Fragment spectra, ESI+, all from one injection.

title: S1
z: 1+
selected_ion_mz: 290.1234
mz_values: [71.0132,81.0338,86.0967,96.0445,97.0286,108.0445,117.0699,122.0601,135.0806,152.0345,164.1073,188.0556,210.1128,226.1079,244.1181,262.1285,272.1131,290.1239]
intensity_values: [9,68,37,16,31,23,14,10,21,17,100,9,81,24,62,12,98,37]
Ion formula probably C12H20NO7+. Eluted at 313 s.
Peak formulas, by exact mass: 290.1239 C12H20NO7+ precursor | 272.1131 C12H18NO6+ | 262.1285 C11H20NO6+ | 244.1181 C11H18NO5+ | 226.1079 C11H16NO4+ | 210.1128 C11H16NO3+ | 188.0556 C7H10NO5+ | 164.1073 C10H14NO+ | 152.0345 C7H6NO3+ | 135.0806 C9H11O+ | 122.0601 C7H8NO+ | 117.0699 C9H9+ | 108.0445 C6H6NO+ | 97.0286 C5H5O2+ | 96.0445 C5H6NO+ | 86.0967 C5H12N+ | 81.0338 C5H5O+ | 71.0132 C3H3O2+

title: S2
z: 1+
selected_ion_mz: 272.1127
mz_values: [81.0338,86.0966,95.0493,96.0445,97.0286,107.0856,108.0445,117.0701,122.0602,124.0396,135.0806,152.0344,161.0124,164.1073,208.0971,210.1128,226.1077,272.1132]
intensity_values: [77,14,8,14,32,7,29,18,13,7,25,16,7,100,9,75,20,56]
Ion formula C12H18NO6+; adduct and structure open. May be an in-source fragment of S1. Eluted at 314 s.
Peak formulas, by exact mass: 272.1132 C12H18NO6+ precursor | 226.1077 C11H16NO4+ | 210.1128 C11H16NO3+ | 208.0971 C11H14NO3+ | 164.1073 C10H14NO+ | 152.0344 C7H6NO3+ | 135.0806 C9H11O+ | 124.0396 C6H6NO2+ | 122.0602 C7H8NO+ | 117.0701 C9H9+ | 108.0445 C6H6NO+ | 107.0856 C8H11+ | 97.0286 C5H5O2+ | 96.0445 C5H6NO+ | 95.0493 C6H7O+ | 86.0966 C5H12N+ | 81.0338 C5H5O+

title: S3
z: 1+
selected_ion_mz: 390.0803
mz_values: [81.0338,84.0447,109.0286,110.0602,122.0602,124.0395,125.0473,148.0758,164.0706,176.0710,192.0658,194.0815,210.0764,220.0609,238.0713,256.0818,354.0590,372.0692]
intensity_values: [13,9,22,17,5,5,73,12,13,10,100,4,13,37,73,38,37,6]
Likely formula C11H20NO12P ([M+H]+, ion C11H21NO12P+). Eluted at 316 s.
Ranked candidates for C11H20NO12P [M+H]+: O=C(O)CCC(NCC(=O)C(O)C(O)C(O)COP(=O)(O)O)C(=O)O (in silico) (12%) | not listed (88%)
Peak formulas, by exact mass: 372.0692 C11H19NO11P+ | 354.0590 C11H17NO10P+ | 210.0764 C10H12NO4+ | 194.0815 C10H12NO3+ | 192.0658 C10H10NO3+ | 176.0710 C10H10NO2+ | 164.0706 C9H10NO2+ | 148.0758 C9H10NO+ | 125.0473 C6H7NO2+• | 124.0395 C6H6NO2+ | 122.0602 C7H8NO+ | 110.0602 C6H8NO+ | 109.0286 C6H5O2+ | 84.0447 C4H6NO+ | 81.0338 C5H5O+

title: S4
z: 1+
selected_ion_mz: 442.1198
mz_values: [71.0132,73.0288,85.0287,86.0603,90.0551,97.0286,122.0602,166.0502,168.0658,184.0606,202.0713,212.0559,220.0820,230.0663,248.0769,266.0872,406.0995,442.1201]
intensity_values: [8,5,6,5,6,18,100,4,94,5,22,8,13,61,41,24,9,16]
Ion formula probably C15H24NO14+. Eluted at 317 s.
Peak formulas, by exact mass: 442.1201 C15H24NO14+ precursor | 406.0995 C15H20NO12+ | 266.0872 C9H16NO8+ | 248.0769 C9H14NO7+ | 230.0663 C9H12NO6+ | 220.0820 C8H14NO6+ | 212.0559 C9H10NO5+ | 202.0713 C8H12NO5+ | 184.0606 C8H10NO4+ | 168.0658 C8H10NO3+ | 166.0502 C8H8NO3+ | 122.0602 C7H8NO+ | 97.0286 C5H5O2+ | 90.0551 C3H8NO2+ | 86.0603 C4H8NO+ | 85.0287 C4H5O2+ | 73.0288 C3H5O2+ | 71.0132 C3H3O2+

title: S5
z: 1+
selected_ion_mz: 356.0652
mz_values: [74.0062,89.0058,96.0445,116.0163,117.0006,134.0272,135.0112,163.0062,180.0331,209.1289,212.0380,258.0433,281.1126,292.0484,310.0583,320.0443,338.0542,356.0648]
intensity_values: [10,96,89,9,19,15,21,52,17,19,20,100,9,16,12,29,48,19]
Ion formula probably C11H18NO10S+. Eluted at 317 s.
Peak formulas, by exact mass: 356.0648 C11H18NO10S+ precursor | 338.0542 C11H16NO9S+ | 320.0443 C11H14NO8S+ | 292.0484 C10H14NO7S+ | 258.0433 C10H12NO5S+ | 212.0380 C9H10NO3S+ | 180.0331 C5H10NO4S+ | 163.0062 C5H7O4S+ | 135.0112 C4H7O3S+ | 134.0272 C4H8NO2S+ | 117.0006 C4H5O2S+ | 116.0163 C4H6NOS+ | 96.0445 C5H6NO+ | 89.0058 C3H5OS+ | 74.0062 C2H4NS+

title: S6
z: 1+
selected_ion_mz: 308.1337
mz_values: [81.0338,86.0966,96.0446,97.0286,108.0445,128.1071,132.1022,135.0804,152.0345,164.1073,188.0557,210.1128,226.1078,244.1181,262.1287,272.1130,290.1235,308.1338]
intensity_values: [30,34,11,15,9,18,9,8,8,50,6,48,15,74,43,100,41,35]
Likely formula C12H21NO8 ([M+H]+, ion C12H22NO8+). Eluted at 321 s.
Ranked candidates for C12H21NO8 [M+H]+: CC(C)CC(NC(=O)C(O)C(O)C(O)C(O)C=O)C(=O)O (in silico) (11%) | CC(C)CC(NC(=O)C1OC(O)C(O)C(O)C1O)C(=O)O (in silico) (5%) | not listed (84%)
Peak formulas, by exact mass: 308.1338 C12H22NO8+ precursor | 290.1235 C12H20NO7+ | 272.1130 C12H18NO6+ | 262.1287 C11H20NO6+ | 244.1181 C11H18NO5+ | 226.1078 C11H16NO4+ | 210.1128 C11H16NO3+ | 188.0557 C7H10NO5+ | 164.1073 C10H14NO+ | 152.0345 C7H6NO3+ | 135.0804 C9H11O+ | 132.1022 C6H14NO2+ | 128.1071 C7H14NO+ | 108.0445 C6H6NO+ | 97.0286 C5H5O2+ | 96.0446 C5H6NO+ | 86.0966 C5H12N+ | 81.0338 C5H5O+

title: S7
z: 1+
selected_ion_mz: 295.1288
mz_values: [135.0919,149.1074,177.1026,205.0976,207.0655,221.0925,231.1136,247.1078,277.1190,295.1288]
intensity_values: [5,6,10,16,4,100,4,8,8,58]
Ion formula C14H19N2O5+; adduct and structure open. Eluted at 322 s.
Peak formulas, by exact mass: 295.1288 C14H19N2O5+ precursor | 277.1190 C14H17N2O4+ | 247.1078 C13H15N2O3+ | 231.1136 C13H15N2O2+ | 221.0925 C11H13N2O3+ | 207.0655 C11H11O4+ | 205.0976 C11H13N2O2+ | 177.1026 C10H13N2O+ | 149.1074 C9H13N2+ | 135.0919 C8H11N2+

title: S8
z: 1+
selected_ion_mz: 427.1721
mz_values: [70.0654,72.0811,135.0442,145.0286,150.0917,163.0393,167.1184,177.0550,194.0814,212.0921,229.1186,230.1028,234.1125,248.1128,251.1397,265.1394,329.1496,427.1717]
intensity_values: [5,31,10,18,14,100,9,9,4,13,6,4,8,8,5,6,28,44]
Likely formula C19H26N2O9 ([M+H]+, ion C19H27N2O9+). Eluted at 348 s.
Ranked candidates for C19H26N2O9 [M+H]+: O=CC(O)C(O)C(O)C(O)C(=O)NCCCCNC(=O)C=Cc1ccc(O)c(O)c1 (in silico) (12%) | not listed (88%)
Peak formulas, by exact mass: 427.1717 C19H27N2O9+ precursor | 329.1496 C18H21N2O4+ | 265.1394 C10H21N2O6+ | 251.1397 C13H19N2O3+ | 248.1128 C10H18NO6+ | 234.1125 C13H16NO3+ | 230.1028 C10H16NO5+ | 229.1186 C10H17N2O4+ | 212.0921 C10H14NO4+ | 194.0814 C10H12NO3+ | 177.0550 C10H9O3+ | 167.1184 C9H15N2O+ | 163.0393 C9H7O3+ | 150.0917 C9H12NO+ | 145.0286 C9H5O2+ | 135.0442 C8H7O2+ | 72.0811 C4H10N+ | 70.0654 C4H8N+

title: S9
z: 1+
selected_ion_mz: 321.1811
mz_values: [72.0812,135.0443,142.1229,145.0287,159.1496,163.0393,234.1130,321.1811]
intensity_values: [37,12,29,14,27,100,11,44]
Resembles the [M+H]+ spectrum of Caffeoyl putrescin (NCCCCNC(=O)C=Cc1ccc(O)c(O)c1, m/z 251.1390); the precursor differs by +C4H6O. Formula C17H24N2O4, [M+H]+. The link is tentative. Eluted at 380 s.
Peak formulas, by exact mass: 321.1811 C17H25N2O4+ precursor | 234.1130 C13H16NO3+ | 163.0393 C9H7O3+ | 159.1496 C8H19N2O+ | 145.0287 C9H5O2+ | 142.1229 C8H16NO+ | 135.0443 C8H7O2+ | 72.0812 C4H10N+

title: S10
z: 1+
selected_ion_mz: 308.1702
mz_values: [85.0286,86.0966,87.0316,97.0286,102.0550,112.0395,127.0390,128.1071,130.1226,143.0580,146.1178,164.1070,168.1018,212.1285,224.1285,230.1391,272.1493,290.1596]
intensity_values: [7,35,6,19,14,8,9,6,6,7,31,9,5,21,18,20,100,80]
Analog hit: a known compound | CC(C)CC(NC(C=O)C(O)C(O)C(O)CO)C(=O)O | [M+H]+ | delta +14.0157 | +CH2. Formula C13H25NO7, [M+H]+. The link is tentative. Eluted at 383 s.
Peak formulas, by exact mass: 290.1596 C13H24NO6+ | 272.1493 C13H22NO5+ | 230.1391 C11H20NO4+ | 224.1285 C12H18NO3+ | 212.1285 C11H18NO3+ | 164.1070 C10H14NO+ | 146.1178 C7H16NO2+ | 128.1071 C7H14NO+ | 127.0390 C6H7O3+ | 97.0286 C5H5O2+ | 86.0966 C5H12N+ | 85.0286 C4H5O2+

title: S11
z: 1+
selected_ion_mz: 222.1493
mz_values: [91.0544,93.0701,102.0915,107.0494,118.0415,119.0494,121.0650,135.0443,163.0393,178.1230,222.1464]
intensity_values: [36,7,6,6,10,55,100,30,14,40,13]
Level 3: related to the [M]+ ion of Candicine, C[N+](C)(C)CCc1ccc(O)cc1, with +C2H2O (+42.0106 Da). That gives C13H20NO2+. The formula is firmer than the structure. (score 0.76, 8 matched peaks). Eluted at 405 s.
Peak formulas, by exact mass: 121.0650 C8H9O+ | 119.0494 C8H7O+ | 107.0494 C7H7O+ | 102.0915 C5H12NO+ | 93.0701 C7H9+ | 91.0544 C7H7+

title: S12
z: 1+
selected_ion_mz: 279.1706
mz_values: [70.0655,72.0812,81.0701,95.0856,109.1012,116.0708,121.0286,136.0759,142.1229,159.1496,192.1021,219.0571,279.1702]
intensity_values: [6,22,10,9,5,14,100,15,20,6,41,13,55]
Likely formula C15H22N2O3 ([M+H]+, ion C15H23N2O3+). Class: Benzene and substituted derivatives. Eluted at 406 s.
Peak formulas, by exact mass: 279.1702 C15H23N2O3+ precursor | 192.1021 C11H14NO2+ | 159.1496 C8H19N2O+ | 142.1229 C8H16NO+ | 136.0759 C8H10NO+ | 121.0286 C7H5O2+ | 116.0708 C5H10NO2+ | 109.1012 C8H13+ | 95.0856 C7H11+ | 81.0701 C6H9+ | 72.0812 C4H10N+ | 70.0655 C4H8N+

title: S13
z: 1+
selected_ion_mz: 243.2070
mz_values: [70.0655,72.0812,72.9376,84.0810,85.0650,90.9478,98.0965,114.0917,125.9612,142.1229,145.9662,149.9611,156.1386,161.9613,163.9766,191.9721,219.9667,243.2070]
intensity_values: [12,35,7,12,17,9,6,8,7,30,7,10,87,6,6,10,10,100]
Likely formula C13H26N2O2 ([M+H]+, ion C13H27N2O2+). Eluted at 434 s.
Peak formulas, by exact mass: 243.2070 C13H27N2O2+ precursor | 156.1386 C9H18NO+ | 142.1229 C8H16NO+ | 114.0917 C6H12NO+ | 98.0965 C6H12N+ | 85.0650 C5H9O+ | 84.0810 C5H10N+ | 72.0812 C4H10N+ | 70.0655 C4H8N+

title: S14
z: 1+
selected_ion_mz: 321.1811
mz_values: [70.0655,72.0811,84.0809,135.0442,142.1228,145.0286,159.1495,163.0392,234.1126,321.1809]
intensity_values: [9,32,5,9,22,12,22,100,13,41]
Likely formula C17H24N2O4 ([M+H]+, ion C17H25N2O4+). Eluted at 435 s.
Ranked candidates for C17H24N2O4 [M+H]+: CC(C)C(=O)NCCCCNC(=O)C=Cc1ccc(O)c(O)c1 (in silico) (12%) | CCCC(=O)NCCCCNC(=O)C=Cc1ccc(O)c(O)c1 (in silico) (4%) | O=C(C=Cc1ccc(O)c(O)c1)NCCCCN1CCOCC1 (in silico) (3%) | not listed (81%)
Peak formulas, by exact mass: 321.1809 C17H25N2O4+ precursor | 234.1126 C13H16NO3+ | 163.0392 C9H7O3+ | 159.1495 C8H19N2O+ | 145.0286 C9H5O2+ | 142.1228 C8H16NO+ | 135.0442 C8H7O2+ | 84.0809 C5H10N+ | 72.0811 C4H10N+ | 70.0655 C4H8N+

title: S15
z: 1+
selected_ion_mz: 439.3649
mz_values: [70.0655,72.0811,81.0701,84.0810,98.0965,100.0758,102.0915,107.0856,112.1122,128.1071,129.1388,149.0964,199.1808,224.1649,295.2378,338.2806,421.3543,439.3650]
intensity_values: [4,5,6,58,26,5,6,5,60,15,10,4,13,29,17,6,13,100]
Likely formula C24H46N4O3 ([M+H]+, ion C24H47N4O3+). Eluted at 435 s.
Peak formulas, by exact mass: 439.3650 C24H47N4O3+ precursor | 421.3543 C24H45N4O2+ | 338.2806 C19H36N3O2+ | 295.2378 C17H31N2O2+ | 224.1649 C13H22NO2+ | 199.1808 C11H23N2O+ | 149.0964 C10H13O+ | 129.1388 C7H17N2+ | 128.1071 C7H14NO+ | 112.1122 C7H14N+ | 107.0856 C8H11+ | 102.0915 C5H12NO+ | 100.0758 C5H10NO+ | 98.0965 C6H12N+ | 84.0810 C5H10N+ | 81.0701 C6H9+ | 72.0811 C4H10N+ | 70.0655 C4H8N+

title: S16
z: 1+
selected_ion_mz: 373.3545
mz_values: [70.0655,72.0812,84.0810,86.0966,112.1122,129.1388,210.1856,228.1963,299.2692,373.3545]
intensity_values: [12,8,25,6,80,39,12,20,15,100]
Likely formula C20H44N4O2 ([M+H]+, ion C20H45N4O2+). Eluted at 438 s.
Ranked candidates for C20H44N4O2 [M+H]+: CCCCCC(O)CCCC(=O)NCCCNCCCCNCCCN (in silico) (9%) | CCCCCCC(O)CCC(=O)NCCCNCCCCNCCCN (in silico) (6%) | not listed (85%)
Peak formulas, by exact mass: 373.3545 C20H45N4O2+ precursor | 299.2692 C17H35N2O2+ | 228.1963 C13H26NO2+ | 129.1388 C7H17N2+ | 112.1122 C7H14N+ | 86.0966 C5H12N+ | 84.0810 C5H10N+ | 72.0812 C4H10N+ | 70.0655 C4H8N+

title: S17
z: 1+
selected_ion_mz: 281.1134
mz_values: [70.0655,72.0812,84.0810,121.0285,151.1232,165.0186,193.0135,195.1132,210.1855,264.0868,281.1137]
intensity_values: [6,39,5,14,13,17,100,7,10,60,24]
Likely formula C13H16N2O5 ([M+H]+, ion C13H17N2O5+). Eluted at 438 s.
Ranked candidates for C13H16N2O5 [M+H]+: NCCCCNC(=O)c1cc(C(=O)O)cc(C(=O)O)c1 (in silico) (15%) | NCCCCNC(=O)c1c(O)cc(=O)c(O)cc1C=O (in silico) (3%) | not listed (82%)
Peak formulas, by exact mass: 281.1137 C13H17N2O5+ precursor | 264.0868 C13H14NO5+ | 195.1132 C10H15N2O2+ | 193.0135 C9H5O5+ | 165.0186 C8H5O4+ | 151.1232 C9H15N2+ | 121.0285 C7H5O2+ | 84.0810 C5H10N+ | 72.0812 C4H10N+ | 70.0655 C4H8N+

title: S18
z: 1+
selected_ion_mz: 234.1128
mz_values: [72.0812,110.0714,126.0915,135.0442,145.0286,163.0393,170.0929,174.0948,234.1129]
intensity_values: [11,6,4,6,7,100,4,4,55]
Ion formula C13H16NO3+; adduct and structure open. Eluted at 440 s.
Peak formulas, by exact mass: 234.1129 C13H16NO3+ precursor | 163.0393 C9H7O3+ | 145.0286 C9H5O2+ | 135.0442 C8H7O2+ | 126.0915 C7H12NO+ | 72.0812 C4H10N+

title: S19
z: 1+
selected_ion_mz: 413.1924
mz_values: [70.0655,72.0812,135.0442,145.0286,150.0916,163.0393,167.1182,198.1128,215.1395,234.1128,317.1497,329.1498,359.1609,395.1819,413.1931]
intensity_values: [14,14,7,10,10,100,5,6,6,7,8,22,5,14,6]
Likely formula C19H28N2O8 ([M+H]+, ion C19H29N2O8+). Eluted at 440 s.
Ranked candidates for C19H28N2O8 [M+H]+: O=C(C=Cc1ccc(O)c(O)c1)NCCCCNCC(=O)C(O)C(O)C(O)CO (in silico) (17%) | not listed (83%)
Peak formulas, by exact mass: 413.1931 C19H29N2O8+ precursor | 395.1819 C19H27N2O7+ | 359.1609 C19H23N2O5+ | 329.1498 C18H21N2O4+ | 317.1497 C17H21N2O4+ | 234.1128 C13H16NO3+ | 215.1395 C10H19N2O3+ | 198.1128 C10H16NO3+ | 167.1182 C9H15N2O+ | 163.0393 C9H7O3+ | 150.0916 C9H12NO+ | 145.0286 C9H5O2+ | 135.0442 C8H7O2+ | 72.0812 C4H10N+ | 70.0655 C4H8N+

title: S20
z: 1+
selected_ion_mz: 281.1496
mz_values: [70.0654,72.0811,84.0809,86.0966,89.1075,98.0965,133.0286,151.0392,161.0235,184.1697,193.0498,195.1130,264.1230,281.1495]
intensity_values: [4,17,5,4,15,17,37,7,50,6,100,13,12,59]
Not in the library, but it fragments like Feruloylputrescine (COc1cc(C=CC(=O)NCCCCN)ccc1O) offset by +15.9949 = +O. Formula C14H20N2O4, [M+H]+. The scaffold is a hypothesis. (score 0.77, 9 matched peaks). Eluted at 449 s.
Peak formulas, by exact mass: 281.1495 C14H21N2O4+ precursor | 264.1230 C14H18NO4+ | 193.0498 C10H9O4+ | 151.0392 C8H7O3+ | 133.0286 C8H5O2+ | 89.1075 C4H13N2+ | 72.0811 C4H10N+

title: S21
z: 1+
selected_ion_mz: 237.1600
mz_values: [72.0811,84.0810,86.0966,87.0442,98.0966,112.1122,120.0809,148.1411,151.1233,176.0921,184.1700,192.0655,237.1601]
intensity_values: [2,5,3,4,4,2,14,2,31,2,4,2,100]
Ion formula C13H21N2O2+; adduct and structure open. Eluted at 450 s.
Peak formulas, by exact mass: 237.1601 C13H21N2O2+ precursor | 151.1233 C9H15N2+ | 120.0809 C8H10N+ | 112.1122 C7H14N+ | 98.0966 C6H12N+ | 87.0442 C4H7O2+ | 86.0966 C5H12N+ | 84.0810 C5H10N+ | 72.0811 C4H10N+

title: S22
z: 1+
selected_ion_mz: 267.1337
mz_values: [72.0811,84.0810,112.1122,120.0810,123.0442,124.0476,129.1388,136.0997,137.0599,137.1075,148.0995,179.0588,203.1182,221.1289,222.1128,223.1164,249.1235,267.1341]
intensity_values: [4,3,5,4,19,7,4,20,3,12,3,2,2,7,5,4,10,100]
Ion formula probably C13H19N2O4+. Eluted at 450 s.
Ranked candidates for C13H18N2O4 [M+H]+: O=C(O)CCC(NCCCc1cccnc1)C(=O)O (in silico) (10%) | COc1cc(OC)nc(C2CCCCC2C(=O)O)n1 (3%) | not listed (87%)
Peak formulas, by exact mass: 267.1341 C13H19N2O4+ precursor | 249.1235 C13H17N2O3+ | 222.1128 C12H16NO3+ | 221.1289 C12H17N2O2+ | 203.1182 C12H15N2O+ | 148.0995 C9H12N2+• | 137.1075 C8H13N2+ | 137.0599 C8H9O2+ | 136.0997 C8H12N2+• | 123.0442 C7H7O2+ | 120.0810 C8H10N+ | 112.1122 C7H14N+ | 84.0810 C5H10N+ | 72.0811 C4H10N+

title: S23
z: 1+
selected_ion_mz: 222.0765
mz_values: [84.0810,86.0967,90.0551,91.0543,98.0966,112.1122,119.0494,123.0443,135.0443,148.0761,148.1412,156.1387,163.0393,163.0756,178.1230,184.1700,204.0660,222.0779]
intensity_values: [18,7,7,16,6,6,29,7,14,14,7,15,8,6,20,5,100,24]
Ion formula C11H12NO4+; adduct and structure open. Eluted at 451 s.
Peak formulas, by exact mass: 222.0779 C11H12NO4+ precursor | 204.0660 C11H10NO3+ | 163.0756 C10H11O2+ | 163.0393 C9H7O3+ | 148.0761 C9H10NO+ | 135.0443 C8H7O2+ | 123.0443 C7H7O2+ | 119.0494 C8H7O+ | 91.0543 C7H7+ | 90.0551 C3H8NO2+

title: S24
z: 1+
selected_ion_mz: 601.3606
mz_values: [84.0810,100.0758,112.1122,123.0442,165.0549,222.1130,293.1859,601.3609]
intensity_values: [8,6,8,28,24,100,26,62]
Ion formula C32H49N4O7+; adduct and structure open. Eluted at 452 s.
Peak formulas, by exact mass: 601.3609 C32H49N4O7+ precursor | 293.1859 C16H25N2O3+ | 222.1130 C12H16NO3+ | 165.0549 C9H9O3+ | 123.0442 C7H7O2+ | 112.1122 C7H14N+ | 100.0758 C5H10NO+ | 84.0810 C5H10N+

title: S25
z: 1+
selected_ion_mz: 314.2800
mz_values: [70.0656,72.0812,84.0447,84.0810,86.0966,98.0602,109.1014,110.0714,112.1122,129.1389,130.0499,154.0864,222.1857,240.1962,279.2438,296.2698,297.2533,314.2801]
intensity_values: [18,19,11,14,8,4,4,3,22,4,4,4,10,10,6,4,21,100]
Likely formula C17H35N3O2 ([M+H]+, ion C17H36N3O2+). Eluted at 453 s.
Peak formulas, by exact mass: 314.2801 C17H36N3O2+ precursor | 297.2533 C17H33N2O2+ | 296.2698 C17H34N3O+ | 279.2438 C17H31N2O+ | 240.1962 C14H26NO2+ | 222.1857 C14H24NO+ | 154.0864 C8H12NO2+ | 129.1389 C7H17N2+ | 112.1122 C7H14N+ | 110.0714 C5H8N3+ | 109.1014 C8H13+ | 98.0602 C5H8NO+ | 86.0966 C5H12N+ | 84.0810 C5H10N+ | 84.0447 C4H6NO+ | 72.0812 C4H10N+ | 70.0656 C4H8N+

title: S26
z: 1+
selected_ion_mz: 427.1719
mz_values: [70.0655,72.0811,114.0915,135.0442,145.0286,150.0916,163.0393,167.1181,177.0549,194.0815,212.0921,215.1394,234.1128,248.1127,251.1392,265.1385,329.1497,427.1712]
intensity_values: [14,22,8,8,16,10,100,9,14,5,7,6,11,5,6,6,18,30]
Likely formula C19H26N2O9 ([M+H]+, ion C19H27N2O9+). Eluted at 453 s.
Ranked candidates for C19H26N2O9 [M+H]+: O=CC(O)C(O)C(O)C(O)C(=O)NCCCCNC(=O)C=Cc1ccc(O)c(O)c1 (in silico) (12%) | not listed (88%)
Peak formulas, by exact mass: 427.1712 C19H27N2O9+ precursor | 329.1497 C18H21N2O4+ | 251.1392 C13H19N2O3+ | 248.1127 C10H18NO6+ | 234.1128 C13H16NO3+ | 215.1394 C10H19N2O3+ | 212.0921 C10H14NO4+ | 194.0815 C10H12NO3+ | 177.0549 C10H9O3+ | 167.1181 C9H15N2O+ | 163.0393 C9H7O3+ | 150.0916 C9H12NO+ | 145.0286 C9H5O2+ | 135.0442 C8H7O2+ | 114.0915 C6H12NO+ | 72.0811 C4H10N+ | 70.0655 C4H8N+

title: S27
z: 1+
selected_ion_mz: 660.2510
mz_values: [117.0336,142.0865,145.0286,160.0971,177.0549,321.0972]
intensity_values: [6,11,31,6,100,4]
Ion formula probably C29H42NO16+. Eluted at 453 s.
Peak formulas, by exact mass: 321.0972 C16H17O7+ | 177.0549 C10H9O3+ | 160.0971 C7H14NO3+ | 145.0286 C9H5O2+ | 142.0865 C7H12NO2+ | 117.0336 C8H5O+

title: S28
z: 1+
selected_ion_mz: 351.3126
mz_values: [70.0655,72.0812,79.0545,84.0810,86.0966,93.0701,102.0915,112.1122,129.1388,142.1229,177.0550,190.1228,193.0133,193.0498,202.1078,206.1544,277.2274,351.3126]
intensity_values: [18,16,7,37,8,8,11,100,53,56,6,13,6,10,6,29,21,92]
Ion formula C20H39N4O+; adduct and structure open. Eluted at 456 s.
Peak formulas, by exact mass: 351.3126 C20H39N4O+ precursor | 277.2274 C17H29N2O+ | 206.1544 C13H20NO+ | 190.1228 C12H16NO+ | 142.1229 C8H16NO+ | 129.1388 C7H17N2+ | 112.1122 C7H14N+ | 102.0915 C5H12NO+ | 93.0701 C7H9+ | 86.0966 C5H12N+ | 84.0810 C5H10N+ | 79.0545 C6H7+ | 72.0812 C4H10N+ | 70.0655 C4H8N+

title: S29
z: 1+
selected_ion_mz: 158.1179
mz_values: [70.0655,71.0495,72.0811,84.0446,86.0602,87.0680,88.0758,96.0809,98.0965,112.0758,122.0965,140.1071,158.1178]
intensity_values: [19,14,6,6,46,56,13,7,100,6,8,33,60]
Likely formula C8H15NO2 ([M+H]+, ion C8H16NO2+). Eluted at 457 s.
Peak formulas, by exact mass: 158.1178 C8H16NO2+ precursor | 140.1071 C8H14NO+ | 122.0965 C8H12N+ | 112.0758 C6H10NO+ | 98.0965 C6H12N+ | 96.0809 C6H10N+ | 88.0758 C4H10NO+ | 86.0602 C4H8NO+ | 84.0446 C4H6NO+ | 72.0811 C4H10N+ | 71.0495 C4H7O+ | 70.0655 C4H8N+

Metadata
Source: Solanum lycopersicum
Acquired on: Q Exactive
Sample: method: Scherzo column, positive ESI, Q Exactive; extract: methanol-water (1:1); material: Core
Title: Tomato Endophyte Positive Mode
